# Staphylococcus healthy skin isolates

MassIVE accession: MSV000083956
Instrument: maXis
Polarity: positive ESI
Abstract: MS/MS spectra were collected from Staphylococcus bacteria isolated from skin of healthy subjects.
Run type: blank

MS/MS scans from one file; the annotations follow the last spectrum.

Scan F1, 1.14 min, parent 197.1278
**>50%** 197.127 [C10H17N2O2+ precursor]
**5-20%** 169.132 [C9H17N2O+ (CO lost)]
**<5%** 98.060 [C5H8NO+ (C5H9NO lost)], 100.066, 160.991, 149.107 [C9H13N2+ (CH4O2 lost)], 135.082 [C9H11O+ (CH6N2O lost)], 141.137 [C8H17N2+ (C2O2 lost)], 179.118 [C10H15N2O+ (H2O lost)], 180.103 [C10H14NO2+ (NH3 lost)], 170.141
Scan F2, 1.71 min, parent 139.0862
**>50%** 139.086 [C7H11N2O+ precursor]
**5-20%** 121.076 [C7H9N2+ (H2O lost)]
**<5%** 109.076 [C6H9N2+ (CH2O lost)], 109.062
Scan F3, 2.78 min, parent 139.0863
**>50%** 139.087 [C7H11N2O+ precursor]
**5-20%** 121.075 [C7H9N2+ (H2O lost)], 109.077 [C6H9N2+ (CH2O lost)]
**<5%** 122.076, 96.071, 109.045, 98.987
Scan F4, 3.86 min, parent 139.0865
**>50%** 139.086 [C7H11N2O+ precursor]
**5-20%** 121.075 [C7H9N2+ (H2O lost)]
**<5%** 109.076 [C6H9N2+ (CH2O lost)], 122.081, 98.896
Scan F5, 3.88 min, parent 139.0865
**>50%** 139.086 [C7H11N2O+ precursor]
**5-20%** 121.075 [C7H9N2+ (H2O lost)]
**<5%** 109.075 [C6H9N2+ (CH2O lost)], 93.025, 110.076

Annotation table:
F1 (197.1278): C10H17N2O2+; most likely C10H16N2O2 as [M+H]+. No structure assigned.
F2 (139.0862): C7H11N2O+; most likely C7H10N2O as [M+H]+. No structure assigned.
Ranked candidates for C7H10N2O [M+H]+: 0.10 [2-(1H-imidazol-2-yl)cyclopropyl]methanol, OCC1CC1c1ncc[nH]1; 0.06 3-(2-methyl-1H-imidazol-5-yl)prop-2-en-1-ol, Cc1ncc(C=CCO)[nH]1; 0.05 (5-cyclopropyl-1H-imidazol-2-yl)methanol, OCc1ncc(C2CC2)[nH]1; 0.04 (5,6-dimethylpyrazin-2-yl)methanol, Cc1ncc(CO)nc1C; 0.04 [2-(methylamino)-3-pyridinyl]methanol, CNc1ncccc1CO; 0.71 something else
F3 (139.0863): C7H11N2O+; most likely C7H10N2O as [M+H]+. No structure assigned.
Ranked candidates for C7H10N2O [M+H]+: 0.26 2-(3-methylpyrazin-2-yl)ethanol, Cc1nccnc1CCO; 0.21 2-(6-methylpyrazin-2-yl)ethanol, Cc1cncc(CCO)n1; 0.05 2-(5-methylpyrazin-2-yl)ethanol, Cc1cnc(CCO)cn1; 0.03 3-(2-methyl-1H-imidazol-5-yl)prop-2-en-1-ol, Cc1ncc(C=CCO)[nH]1; 0.45 something else
F4 (139.0865): C7H11N2O+; most likely C7H10N2O as [M+H]+. No structure assigned.
F5 (139.0865): C7H11N2O+; most likely C7H10N2O as [M+H]+. No structure assigned.
Ranked candidates for C7H10N2O [M+H]+: 0.11 CCc1cncc(CO)n1 (in silico); 0.09 [2-(methylamino)-3-pyridinyl]methanol, CNc1ncccc1CO; 0.07 3-(2-methyl-1H-imidazol-5-yl)prop-2-en-1-ol, Cc1ncc(C=CCO)[nH]1; 0.73 something else
